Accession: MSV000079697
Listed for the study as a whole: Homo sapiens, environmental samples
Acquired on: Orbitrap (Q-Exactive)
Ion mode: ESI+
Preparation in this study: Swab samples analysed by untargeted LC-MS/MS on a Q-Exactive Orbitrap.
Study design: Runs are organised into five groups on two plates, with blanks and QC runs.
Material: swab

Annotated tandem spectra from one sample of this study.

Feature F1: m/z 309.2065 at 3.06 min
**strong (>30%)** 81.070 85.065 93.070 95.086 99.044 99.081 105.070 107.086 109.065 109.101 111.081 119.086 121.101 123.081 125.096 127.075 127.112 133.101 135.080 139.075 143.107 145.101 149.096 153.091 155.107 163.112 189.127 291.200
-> Ion formula C18H29O4+; adduct and structure open.
Annotated peaks: 81.070 = C6H9+; 85.065 = C5H9O+; 93.070 = C7H9+; 95.086 = C7H11+; 99.044 = C5H7O2+; 99.081 = C6H11O+; 105.070 = C8H9+; 107.086 = C8H11+; 109.065 = C7H9O+; 109.101 = C8H13+; 111.081 = C7H11O+ (loss of C11H18O3); 119.086 = C9H11+ (loss of C9H18O4); 121.101 = C9H13+ (loss of C9H16O4); 123.081 = C8H11O+ (loss of C10H18O3); 125.096 = C8H13O+ (loss of C10H16O3); 127.075 = C7H11O2+ (loss of C11H18O2); 127.112 = C8H15O+ (loss of C10H14O3); 135.080 = C9H11O+ (loss of C9H18O3); 139.075 = C8H11O2+ (loss of C10H18O2); 143.107 = C8H15O2+ (loss of C10H14O2); 145.101 = C11H13+ (loss of C7H16O4); 149.096 = C10H13O+ (loss of C8H16O3); 153.091 = C9H13O2+ (loss of C9H16O2); 155.107 = C9H15O2+ (loss of C9H14O2); 163.112 = C11H15O+ (loss of C7H14O3); 189.127 = C13H17O+ (loss of C5H12O3)

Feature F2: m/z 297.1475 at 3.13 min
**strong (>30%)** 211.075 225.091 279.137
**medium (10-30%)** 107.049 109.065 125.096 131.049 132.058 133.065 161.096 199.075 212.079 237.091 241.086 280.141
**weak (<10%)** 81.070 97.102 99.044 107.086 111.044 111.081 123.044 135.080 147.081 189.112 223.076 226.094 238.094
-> Likely formula C19H20O3 ([M+H]+, ion C19H21O3+).
Annotated peaks: 81.070 = C6H9+; 97.102 = C7H13+; 99.044 = C5H7O2+ (loss of C14H14O); 107.049 = C7H7O+ (loss of C12H14O2); 107.086 = C8H11+ (loss of C11H10O3); 109.065 = C7H9O+ (loss of C12H12O2); 111.044 = C6H7O2+ (loss of C13H14O); 111.081 = C7H11O+ (loss of C12H10O2); 123.044 = C7H7O2+ (loss of C12H14O); 125.096 = C8H13O+ (loss of C11H8O2); 131.049 = C9H7O+ (loss of C10H14O2); 132.058 = C9H8O+•; 133.065 = C9H9O+ (loss of C10H12O2); 135.080 = C9H11O+ (loss of C10H10O2); 147.081 = C10H11O+ (loss of C9H10O2); 161.096 = C11H13O+ (loss of C8H8O2); 199.075 = C13H11O2+ (loss of C6H10O); 211.075 = C14H11O2+ (loss of C5H10O); 223.076 = C15H11O2+ (loss of C4H10O); 225.091 = C15H13O2+ (loss of C4H8O); 237.091 = C16H13O2+ (loss of C3H8O); 241.086 = C15H13O3+ (loss of C4H8); 279.137 = C19H19O2+ (loss of H2O)
Structure candidates for C19H20O3 [M+H]+, most likely first: Acerogenin L, O=C1CCCCc2ccc(cc2)Oc2cc(ccc2O)CC1 (0.06); Oc1ccc2cc1Oc1ccc(cc1)CCC(O)CCC=C2 (in silico) (0.04); not listed (0.90)

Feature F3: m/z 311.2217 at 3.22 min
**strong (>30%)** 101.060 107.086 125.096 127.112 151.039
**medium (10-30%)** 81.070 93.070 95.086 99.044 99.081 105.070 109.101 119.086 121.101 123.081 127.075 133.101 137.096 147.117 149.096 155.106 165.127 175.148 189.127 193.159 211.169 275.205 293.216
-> Ion formula C18H31O4+; adduct and structure open.
Annotated peaks: 81.070 = C6H9+; 93.070 = C7H9+; 95.086 = C7H11+; 99.044 = C5H7O2+; 99.081 = C6H11O+; 101.060 = C5H9O2+; 105.070 = C8H9+; 107.086 = C8H11+; 109.101 = C8H13+; 119.086 = C9H11+ (loss of C9H20O4); 121.101 = C9H13+ (loss of C9H18O4); 123.081 = C8H11O+ (loss of C10H20O3); 125.096 = C8H13O+ (loss of C10H18O3); 127.075 = C7H11O2+ (loss of C11H20O2); 127.112 = C8H15O+ (loss of C10H16O3); 137.096 = C9H13O+ (loss of C9H18O3); 147.117 = C11H15+ (loss of C7H16O4); 149.096 = C10H13O+ (loss of C8H18O3); 151.039 = C8H7O3+ (loss of C10H24O); 155.106 = C9H15O2+ (loss of C9H16O2); 165.127 = C11H17O+ (loss of C7H14O3); 175.148 = C13H19+ (loss of C5H12O4); 193.159 = C13H21O+ (loss of C5H10O3); 211.169 = C13H23O2+ (loss of C5H8O2)

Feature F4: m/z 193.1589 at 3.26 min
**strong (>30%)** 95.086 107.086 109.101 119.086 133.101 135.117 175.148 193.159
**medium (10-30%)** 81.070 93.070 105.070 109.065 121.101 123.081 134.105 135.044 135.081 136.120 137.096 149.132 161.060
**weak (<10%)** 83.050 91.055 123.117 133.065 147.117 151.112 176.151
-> Ion formula C13H21O+; adduct and structure open.
Annotated peaks: 81.070 = C6H9+ (loss of C7H12O); 83.050 = C5H7O+ (loss of C8H14); 91.055 = C7H7+ (loss of C6H14O); 93.070 = C7H9+ (loss of C6H12O); 95.086 = C7H11+ (loss of C6H10O); 105.070 = C8H9+ (loss of C5H12O); 107.086 = C8H11+ (loss of C5H10O); 109.065 = C7H9O+ (loss of C6H12); 109.101 = C8H13+ (loss of C5H8O); 119.086 = C9H11+ (loss of C4H10O); 121.101 = C9H13+ (loss of C4H8O); 123.081 = C8H11O+ (loss of C5H10); 123.117 = C9H15+ (loss of C4H6O); 135.081 = C9H11O+ (loss of C4H10); 135.117 = C10H15+ (loss of C3H6O); 137.096 = C9H13O+ (loss of C4H8); 147.117 = C11H15+ (loss of C2H6O); 149.132 = C11H17+ (loss of C2H4O); 151.112 = C10H15O+ (loss of C3H6); 175.148 = C13H19+ (loss of H2O); 193.159 = C13H21O+ (precursor)

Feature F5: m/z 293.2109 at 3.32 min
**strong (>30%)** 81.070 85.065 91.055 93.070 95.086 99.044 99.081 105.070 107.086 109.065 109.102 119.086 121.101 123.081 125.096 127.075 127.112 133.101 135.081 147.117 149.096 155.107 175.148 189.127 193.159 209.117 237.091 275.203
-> Ion formula C18H29O3+; adduct and structure open.
Annotated peaks: 81.070 = C6H9+; 85.065 = C5H9O+; 91.055 = C7H7+; 93.070 = C7H9+; 95.086 = C7H11+ (loss of C11H18O3); 99.044 = C5H7O2+ (loss of C13H22O); 99.081 = C6H11O+ (loss of C12H18O2); 105.070 = C8H9+ (loss of C10H20O3); 107.086 = C8H11+ (loss of C10H18O3); 109.065 = C7H9O+ (loss of C11H20O2); 109.102 = C8H13+ (loss of C10H16O3); 119.086 = C9H11+ (loss of C9H18O3); 121.101 = C9H13+ (loss of C9H16O3); 123.081 = C8H11O+ (loss of C10H18O2); 125.096 = C8H13O+ (loss of C10H16O2); 127.075 = C7H11O2+ (loss of C11H18O); 127.112 = C8H15O+ (loss of C10H14O2); 135.081 = C9H11O+ (loss of C9H18O2); 147.117 = C11H15+ (loss of C7H14O3); 149.096 = C10H13O+ (loss of C8H16O2); 155.107 = C9H15O2+ (loss of C9H14O); 175.148 = C13H19+ (loss of C5H10O3); 189.127 = C13H17O+ (loss of C5H12O2); 193.159 = C13H21O+ (loss of C5H8O2); 209.117 = C12H17O3+ (loss of C6H12)

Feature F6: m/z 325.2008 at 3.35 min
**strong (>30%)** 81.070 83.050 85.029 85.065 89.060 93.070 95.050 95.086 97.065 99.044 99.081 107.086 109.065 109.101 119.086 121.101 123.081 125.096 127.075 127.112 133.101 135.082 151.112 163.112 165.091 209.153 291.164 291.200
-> Likely formula C18H28O5 ([M+H]+, ion C18H29O5+).
Annotated peaks: 81.070 = C6H9+; 83.050 = C5H7O+; 85.029 = C4H5O2+; 85.065 = C5H9O+; 93.070 = C7H9+; 95.050 = C6H7O+; 95.086 = C7H11+; 97.065 = C6H9O+; 99.044 = C5H7O2+; 99.081 = C6H11O+; 107.086 = C8H11+; 109.065 = C7H9O+; 109.101 = C8H13+; 119.086 = C9H11+; 121.101 = C9H13+; 123.081 = C8H11O+; 125.096 = C8H13O+; 127.075 = C7H11O2+ (loss of C11H18O3); 127.112 = C8H15O+ (loss of C10H14O4); 151.112 = C10H15O+ (loss of C8H14O4); 163.112 = C11H15O+ (loss of C7H14O4); 165.091 = C10H13O2+ (loss of C8H16O3); 209.153 = C13H21O2+ (loss of C5H8O3)
Structure candidates for C18H28O5 [M+H]+, most likely first: Hymeglusin, CC(=CC(=O)O)C=C(C)CC(C)CCCCC1OC(=O)C1CO (0.09); CC12CC3OCCCC3OC1CC1OC3CCCOC3CC1O2 (0.05); not listed (0.86)

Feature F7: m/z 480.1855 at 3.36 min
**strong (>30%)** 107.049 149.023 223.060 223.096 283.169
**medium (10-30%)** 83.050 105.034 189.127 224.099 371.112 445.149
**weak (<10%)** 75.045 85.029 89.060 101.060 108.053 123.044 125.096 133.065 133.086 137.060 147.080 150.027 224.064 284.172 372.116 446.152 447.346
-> Likely formula C23H26O10 ([M+NH4]+, ion C23H30NO10+).
Annotated peaks: 75.045 = C3H7O2+; 83.050 = C5H7O+; 85.029 = C4H5O2+; 89.060 = C4H9O2+; 101.060 = C5H9O2+; 105.034 = C7H5O+; 107.049 = C7H7O+; 133.065 = C9H9O+; 137.060 = C8H9O2+; 147.080 = C10H11O+; 149.023 = C8H5O3+; 189.127 = C13H17O+; 223.060 = C11H11O5+; 223.096 = C12H15O4+; 283.169 = C19H23O2+ (loss of C4H7NO8); 371.112 = C20H19O7+ (loss of C3H11NO3); 445.149 = C23H25O9+ (loss of H2O + NH3)

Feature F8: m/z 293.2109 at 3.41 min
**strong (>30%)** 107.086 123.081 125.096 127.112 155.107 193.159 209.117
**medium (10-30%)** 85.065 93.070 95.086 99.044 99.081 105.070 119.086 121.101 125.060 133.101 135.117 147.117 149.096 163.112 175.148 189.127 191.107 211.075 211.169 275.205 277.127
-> Ion formula C18H29O3+; adduct and structure open.
Annotated peaks: 85.065 = C5H9O+; 93.070 = C7H9+; 95.086 = C7H11+ (loss of C11H18O3); 99.044 = C5H7O2+ (loss of C13H22O); 99.081 = C6H11O+ (loss of C12H18O2); 105.070 = C8H9+ (loss of C10H20O3); 107.086 = C8H11+ (loss of C10H18O3); 119.086 = C9H11+ (loss of C9H18O3); 121.101 = C9H13+ (loss of C9H16O3); 123.081 = C8H11O+ (loss of C10H18O2); 125.060 = C7H9O2+ (loss of C11H20O); 125.096 = C8H13O+ (loss of C10H16O2); 127.112 = C8H15O+ (loss of C10H14O2); 135.117 = C10H15+ (loss of C8H14O3); 147.117 = C11H15+ (loss of C7H14O3); 149.096 = C10H13O+ (loss of C8H16O2); 155.107 = C9H15O2+ (loss of C9H14O); 163.112 = C11H15O+ (loss of C7H14O2); 175.148 = C13H19+ (loss of C5H10O3); 189.127 = C13H17O+ (loss of C5H12O2); 191.107 = C12H15O2+ (loss of C6H14O); 193.159 = C13H21O+ (loss of C5H8O2); 209.117 = C12H17O3+ (loss of C6H12); 211.169 = C13H23O2+ (loss of C5H6O)

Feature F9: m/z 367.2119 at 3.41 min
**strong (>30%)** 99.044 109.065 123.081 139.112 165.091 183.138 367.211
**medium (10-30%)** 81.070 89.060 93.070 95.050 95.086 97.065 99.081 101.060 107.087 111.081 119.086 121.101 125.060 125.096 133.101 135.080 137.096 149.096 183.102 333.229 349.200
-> Ion formula probably C20H31O6+.
Annotated peaks: 81.070 = C6H9+; 89.060 = C4H9O2+; 93.070 = C7H9+; 95.050 = C6H7O+; 95.086 = C7H11+; 97.065 = C6H9O+; 99.044 = C5H7O2+; 99.081 = C6H11O+; 101.060 = C5H9O2+; 109.065 = C7H9O+; 111.081 = C7H11O+; 119.086 = C9H11+; 121.101 = C9H13+; 123.081 = C8H11O+; 125.060 = C7H9O2+; 125.096 = C8H13O+; 135.080 = C9H11O+; 137.096 = C9H13O+; 139.112 = C9H15O+; 149.096 = C10H13O+; 165.091 = C10H13O2+; 183.102 = C10H15O3+ (loss of C10H16O3); 183.138 = C11H19O2+ (loss of C9H12O4); 349.200 = C20H29O5+ (loss of H2O); 367.211 = C20H31O6+ (precursor)

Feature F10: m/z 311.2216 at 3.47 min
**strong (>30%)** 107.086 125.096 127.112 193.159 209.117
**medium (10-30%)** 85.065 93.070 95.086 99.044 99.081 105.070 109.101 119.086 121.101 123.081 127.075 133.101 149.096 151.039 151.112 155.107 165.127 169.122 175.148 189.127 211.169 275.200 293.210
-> Ion formula C18H31O4+; adduct and structure open.
Annotated peaks: 85.065 = C5H9O+; 93.070 = C7H9+; 95.086 = C7H11+; 99.044 = C5H7O2+; 99.081 = C6H11O+; 105.070 = C8H9+; 107.086 = C8H11+; 109.101 = C8H13+; 119.086 = C9H11+ (loss of C9H20O4); 121.101 = C9H13+ (loss of C9H18O4); 123.081 = C8H11O+ (loss of C10H20O3); 125.096 = C8H13O+ (loss of C10H18O3); 127.075 = C7H11O2+ (loss of C11H20O2); 127.112 = C8H15O+ (loss of C10H16O3); 149.096 = C10H13O+ (loss of C8H18O3); 151.039 = C8H7O3+ (loss of C10H24O); 151.112 = C10H15O+ (loss of C8H16O3); 155.107 = C9H15O2+ (loss of C9H16O2); 165.127 = C11H17O+ (loss of C7H14O3); 169.122 = C10H17O2+ (loss of C8H14O2); 175.148 = C13H19+ (loss of C5H12O4); 193.159 = C13H21O+ (loss of C5H10O3); 209.117 = C12H17O3+ (loss of C6H14O); 211.169 = C13H23O2+ (loss of C5H8O2); 275.200 = C18H27O2+ (loss of 2 H2O); 293.210 = C18H29O3+ (loss of H2O)

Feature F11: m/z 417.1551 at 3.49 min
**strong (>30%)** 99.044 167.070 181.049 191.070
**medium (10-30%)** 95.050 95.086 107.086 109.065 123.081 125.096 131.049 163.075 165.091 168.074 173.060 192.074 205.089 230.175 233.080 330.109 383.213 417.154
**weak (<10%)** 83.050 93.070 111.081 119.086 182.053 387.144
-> Ion formula C22H25O8+; adduct and structure open.
Annotated peaks: 83.050 = C5H7O+; 93.070 = C7H9+; 95.050 = C6H7O+; 95.086 = C7H11+; 99.044 = C5H7O2+; 107.086 = C8H11+; 109.065 = C7H9O+; 111.081 = C7H11O+; 119.086 = C9H11+; 123.081 = C8H11O+; 125.096 = C8H13O+; 131.049 = C9H7O+; 163.075 = C10H11O2+; 165.091 = C10H13O2+; 167.070 = C9H11O3+; 173.060 = C11H9O2+; 181.049 = C9H9O4+; 191.070 = C11H11O3+; 233.080 = C13H13O4+ (loss of C9H12O4); 330.109 = C18H18O6+•; 387.144 = C21H23O7+ (loss of CH2O); 417.154 = C22H25O8+ (precursor)

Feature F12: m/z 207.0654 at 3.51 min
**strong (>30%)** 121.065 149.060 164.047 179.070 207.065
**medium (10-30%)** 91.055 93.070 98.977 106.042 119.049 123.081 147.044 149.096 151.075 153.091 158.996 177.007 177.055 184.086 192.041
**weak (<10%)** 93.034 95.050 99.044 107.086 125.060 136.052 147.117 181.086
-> Ion formula C11H11O4+; adduct and structure open.
Annotated peaks: 91.055 = C7H7+ (loss of C4H4O4); 93.034 = C6H5O+ (loss of C5H6O3); 93.070 = C7H9+ (loss of C4H2O4); 95.050 = C6H7O+ (loss of C5H4O3); 99.044 = C5H7O2+ (loss of C6H4O2); 106.042 = C7H6O+•; 107.086 = C8H11+ (loss of C3O4); 119.049 = C8H7O+ (loss of C3H4O3); 121.065 = C8H9O+ (loss of C3H2O3); 123.081 = C8H11O+ (loss of C3O3); 125.060 = C7H9O2+ (loss of C4H2O2); 136.052 = C8H8O2+•; 147.044 = C9H7O2+ (loss of C2H4O2); 149.060 = C9H9O2+ (loss of C2H2O2); 151.075 = C9H11O2+ (loss of C2O2); 164.047 = C9H8O3+•; 177.055 = C10H9O3+ (loss of CH2O); 179.070 = C10H11O3+ (loss of CO); 192.041 = C10H8O4+•; 207.065 = C11H11O4+ (precursor)
Structure candidates, most likely first: 4-(hydroxymethyl)-5,7-dimethoxy-3H-2-benzofuran-1-one, COc1cc(OC)c2c(c1CO)COC2=O as [M+H-H2O]+ (0.07); 5,7-dimethoxy-1-benzofuran-2-carbaldehyde, COc1cc(OC)c2oc(C=O)cc2c1 as [M+H]+ (0.04); not listed (0.89)

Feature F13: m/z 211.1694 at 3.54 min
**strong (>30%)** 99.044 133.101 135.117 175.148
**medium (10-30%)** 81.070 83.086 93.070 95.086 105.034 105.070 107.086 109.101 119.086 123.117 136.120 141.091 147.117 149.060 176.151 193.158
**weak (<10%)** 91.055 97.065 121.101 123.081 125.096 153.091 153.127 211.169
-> Likely formula C13H22O2 ([M+H]+, ion C13H23O2+).
Annotated peaks: 81.070 = C6H9+ (loss of C7H14O2); 83.086 = C6H11+ (loss of C7H12O2); 91.055 = C7H7+ (loss of C6H16O2); 93.070 = C7H9+ (loss of C6H14O2); 95.086 = C7H11+ (loss of C6H12O2); 97.065 = C6H9O+ (loss of C7H14O); 99.044 = C5H7O2+ (loss of C8H16); 105.070 = C8H9+ (loss of C5H14O2); 107.086 = C8H11+ (loss of C5H12O2); 109.101 = C8H13+ (loss of C5H10O2); 121.101 = C9H13+ (loss of C4H10O2); 123.081 = C8H11O+ (loss of C5H12O); 123.117 = C9H15+ (loss of C4H8O2); 125.096 = C8H13O+ (loss of C5H10O); 135.117 = C10H15+ (loss of C3H8O2); 141.091 = C8H13O2+ (loss of C5H10); 147.117 = C11H15+ (loss of C2H8O2); 153.091 = C9H13O2+ (loss of C4H10); 153.127 = C10H17O+ (loss of C3H6O); 175.148 = C13H19+ (loss of 2 H2O); 193.158 = C13H21O+ (loss of H2O); 211.169 = C13H23O2+ (precursor)

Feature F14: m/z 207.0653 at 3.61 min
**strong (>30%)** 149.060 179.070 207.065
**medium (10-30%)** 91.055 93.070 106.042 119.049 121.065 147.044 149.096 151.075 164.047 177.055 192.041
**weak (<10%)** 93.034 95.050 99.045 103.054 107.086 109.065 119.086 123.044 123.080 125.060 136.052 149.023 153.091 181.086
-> Ion formula C11H11O4+; adduct and structure open.
Annotated peaks: 91.055 = C7H7+ (loss of C4H4O4); 93.034 = C6H5O+ (loss of C5H6O3); 93.070 = C7H9+ (loss of C4H2O4); 95.050 = C6H7O+ (loss of C5H4O3); 99.045 = C5H7O2+ (loss of C6H4O2); 103.054 = C8H7+ (loss of C3H4O4); 106.042 = C7H6O+•; 107.086 = C8H11+ (loss of C3O4); 109.065 = C7H9O+ (loss of C4H2O3); 119.049 = C8H7O+ (loss of C3H4O3); 119.086 = C9H11+ (loss of C2O4); 121.065 = C8H9O+ (loss of C3H2O3); 123.044 = C7H7O2+ (loss of C4H4O2); 123.080 = C8H11O+ (loss of C3O3); 125.060 = C7H9O2+ (loss of C4H2O2); 136.052 = C8H8O2+•; 147.044 = C9H7O2+ (loss of C2H4O2); 149.023 = C8H5O3+ (loss of C3H6O); 149.060 = C9H9O2+ (loss of C2H2O2); 151.075 = C9H11O2+ (loss of C2O2); 164.047 = C9H8O3+•; 177.055 = C10H9O3+ (loss of CH2O); 179.070 = C10H11O3+ (loss of CO); 192.041 = C10H8O4+•; 207.065 = C11H11O4+ (precursor)

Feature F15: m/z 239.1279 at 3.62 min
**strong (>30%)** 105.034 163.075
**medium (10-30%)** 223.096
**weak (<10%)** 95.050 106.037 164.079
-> Likely formula C13H18O4 ([M+H]+, ion C13H19O4+). Likely class: Benzene and substituted derivatives.
Annotated peaks: 105.034 = C7H5O+ (loss of C6H14O3); 163.075 = C10H11O2+ (loss of C3H8O2); 223.096 = C12H15O4+ (loss of CH4)

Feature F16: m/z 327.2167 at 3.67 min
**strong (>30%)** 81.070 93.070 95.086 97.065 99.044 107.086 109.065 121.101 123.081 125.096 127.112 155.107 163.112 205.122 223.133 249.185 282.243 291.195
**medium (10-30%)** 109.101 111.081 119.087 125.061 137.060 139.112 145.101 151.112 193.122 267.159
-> Ion formula C18H31O5+; adduct and structure open.
Annotated peaks: 81.070 = C6H9+; 93.070 = C7H9+; 95.086 = C7H11+; 97.065 = C6H9O+; 99.044 = C5H7O2+; 107.086 = C8H11+; 109.065 = C7H9O+; 109.101 = C8H13+; 111.081 = C7H11O+; 121.101 = C9H13+; 123.081 = C8H11O+; 125.096 = C8H13O+; 127.112 = C8H15O+; 137.060 = C8H9O2+ (loss of C10H22O3); 139.112 = C9H15O+ (loss of C9H16O4); 145.101 = C11H13+ (loss of C7H18O5); 151.112 = C10H15O+ (loss of C8H16O4); 155.107 = C9H15O2+ (loss of C9H16O3); 163.112 = C11H15O+ (loss of C7H16O4); 193.122 = C12H17O2+ (loss of C6H14O3); 223.133 = C13H19O3+ (loss of C5H12O2); 249.185 = C16H25O2+ (loss of C2H6O3); 267.159 = C15H23O4+ (loss of C3H8O); 291.195 = C18H27O3+ (loss of 2 H2O)

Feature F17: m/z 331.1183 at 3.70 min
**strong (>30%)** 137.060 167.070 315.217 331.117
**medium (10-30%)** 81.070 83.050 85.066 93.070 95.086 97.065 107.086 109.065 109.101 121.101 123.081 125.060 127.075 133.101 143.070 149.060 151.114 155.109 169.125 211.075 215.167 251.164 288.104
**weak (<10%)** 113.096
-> Ion formula C18H19O6+; adduct and structure open.
Annotated peaks: 81.070 = C6H9+; 83.050 = C5H7O+; 93.070 = C7H9+; 95.086 = C7H11+; 97.065 = C6H9O+; 107.086 = C8H11+; 109.065 = C7H9O+; 109.101 = C8H13+; 113.096 = C7H13O+; 121.101 = C9H13+; 123.081 = C8H11O+; 125.060 = C7H9O2+; 127.075 = C7H11O2+; 137.060 = C8H9O2+ (loss of C10H10O4); 143.070 = C7H11O3+ (loss of C11H8O3); 149.060 = C9H9O2+ (loss of C9H10O4); 167.070 = C9H11O3+ (loss of C9H8O3); 211.075 = C14H11O2+ (loss of C4H8O4); 331.117 = C18H19O6+ (precursor)

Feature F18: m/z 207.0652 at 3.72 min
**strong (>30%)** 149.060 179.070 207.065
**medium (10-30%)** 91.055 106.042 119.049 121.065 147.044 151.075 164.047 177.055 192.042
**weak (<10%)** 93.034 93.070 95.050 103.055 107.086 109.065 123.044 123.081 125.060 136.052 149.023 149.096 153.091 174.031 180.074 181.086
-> Ion formula C11H11O4+; adduct and structure open.
Annotated peaks: 91.055 = C7H7+ (loss of C4H4O4); 93.034 = C6H5O+ (loss of C5H6O3); 93.070 = C7H9+ (loss of C4H2O4); 95.050 = C6H7O+ (loss of C5H4O3); 103.055 = C8H7+ (loss of C3H4O4); 106.042 = C7H6O+•; 107.086 = C8H11+ (loss of C3O4); 109.065 = C7H9O+ (loss of C4H2O3); 119.049 = C8H7O+ (loss of C3H4O3); 121.065 = C8H9O+ (loss of C3H2O3); 123.044 = C7H7O2+ (loss of C4H4O2); 123.081 = C8H11O+ (loss of C3O3); 125.060 = C7H9O2+ (loss of C4H2O2); 136.052 = C8H8O2+•; 147.044 = C9H7O2+ (loss of C2H4O2); 149.023 = C8H5O3+ (loss of C3H6O); 149.060 = C9H9O2+ (loss of C2H2O2); 151.075 = C9H11O2+ (loss of C2O2); 164.047 = C9H8O3+•; 174.031 = C10H6O3+•; 177.055 = C10H9O3+ (loss of CH2O); 179.070 = C10H11O3+ (loss of CO); 192.042 = C10H8O4+•; 207.065 = C11H11O4+ (precursor)

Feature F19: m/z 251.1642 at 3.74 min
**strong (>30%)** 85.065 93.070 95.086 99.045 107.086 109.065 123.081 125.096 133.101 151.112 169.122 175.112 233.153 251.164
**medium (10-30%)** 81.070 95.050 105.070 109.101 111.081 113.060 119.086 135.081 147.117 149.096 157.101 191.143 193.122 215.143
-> Ion formula C15H23O3+; adduct and structure open.
Annotated peaks: 81.070 = C6H9+ (loss of C9H14O3); 85.065 = C5H9O+ (loss of C10H14O2); 93.070 = C7H9+ (loss of C8H14O3); 95.050 = C6H7O+ (loss of C9H16O2); 95.086 = C7H11+ (loss of C8H12O3); 99.045 = C5H7O2+ (loss of C10H16O); 105.070 = C8H9+ (loss of C7H14O3); 107.086 = C8H11+ (loss of C7H12O3); 109.065 = C7H9O+ (loss of C8H14O2); 109.101 = C8H13+ (loss of C7H10O3); 111.081 = C7H11O+ (loss of C8H12O2); 113.060 = C6H9O2+ (loss of C9H14O); 119.086 = C9H11+ (loss of C6H12O3); 123.081 = C8H11O+ (loss of C7H12O2); 125.096 = C8H13O+ (loss of C7H10O2); 135.081 = C9H11O+ (loss of C6H12O2); 147.117 = C11H15+ (loss of C4H8O3); 149.096 = C10H13O+ (loss of C5H10O2); 151.112 = C10H15O+ (loss of C5H8O2); 157.101 = C12H13+ (loss of C3H10O3); 169.122 = C10H17O2+ (loss of C5H6O); 175.112 = C12H15O+ (loss of C3H8O2); 191.143 = C13H19O+ (loss of C2H4O2); 193.122 = C12H17O2+ (loss of C3H6O); 215.143 = C15H19O+ (loss of 2 H2O); 233.153 = C15H21O2+ (loss of H2O); 251.164 = C15H23O3+ (precursor)

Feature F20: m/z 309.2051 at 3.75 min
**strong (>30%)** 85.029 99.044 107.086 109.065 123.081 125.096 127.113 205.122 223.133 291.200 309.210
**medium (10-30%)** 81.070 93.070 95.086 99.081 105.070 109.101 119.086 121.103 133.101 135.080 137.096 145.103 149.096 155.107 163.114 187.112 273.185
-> Ion formula C18H29O4+; adduct and structure open.
Annotated peaks: 81.070 = C6H9+; 85.029 = C4H5O2+; 93.070 = C7H9+; 95.086 = C7H11+; 99.044 = C5H7O2+; 99.081 = C6H11O+; 105.070 = C8H9+; 107.086 = C8H11+; 109.065 = C7H9O+; 109.101 = C8H13+; 119.086 = C9H11+ (loss of C9H18O4); 123.081 = C8H11O+ (loss of C10H18O3); 125.096 = C8H13O+ (loss of C10H16O3); 135.080 = C9H11O+ (loss of C9H18O3); 137.096 = C9H13O+ (loss of C9H16O3); 149.096 = C10H13O+ (loss of C8H16O3); 155.107 = C9H15O2+ (loss of C9H14O2); 205.122 = C13H17O2+ (loss of C5H12O2); 223.133 = C13H19O3+ (loss of C5H10O); 273.185 = C18H25O2+ (loss of 2 H2O); 309.210 = C18H29O4+ (precursor)
